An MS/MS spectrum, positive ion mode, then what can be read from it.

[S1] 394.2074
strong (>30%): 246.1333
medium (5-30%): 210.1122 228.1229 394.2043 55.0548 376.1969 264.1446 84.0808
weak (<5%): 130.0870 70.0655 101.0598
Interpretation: Tentative composition C17H32NO9+. RT 0.4 min.
Peaks:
- 394.2043 C17H32NO9+ precursor
- 376.1969 C17H30NO8+ loss of H2O
- 264.1446 C11H22NO6+ loss of C6H10O3
- 246.1333 C11H20NO5+ loss of C6H12O4
- 228.1229 C11H18NO4+ loss of C6H14O5
- 210.1122 C11H16NO3+ loss of C6H16O6
- 84.0808 C5H10N+
- 55.0548 C4H7+

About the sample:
Organism or sample type: Mus musculus
Acquired on: Q Exactive
Study design: Male C57BL/6N mice were immunized with heat-killed Mycobacterium vaccae or vehicle, then kept under normal light:dark cycles or chronic disruption of rhythms, with some exposed to social defeat. Fecal metabolomes were profiled by LC-MS/MS on days -1, 48 and 62 to test effects of immunization and rhythm disruption.
Sample: social defeat: SD; strain: C57BL/6N; treatment: vehicle (borate-buffered saline); latitude and longitude as deposited: 40.10 N, 107.25 W; time: day -1; setting: normal light:dark cycle; material: feces; method: C18 reverse phase, positive mode, Q Exactive
Title: ONR Primary - Stool
Keywords: GNPS, stool, sleep, metabolomics
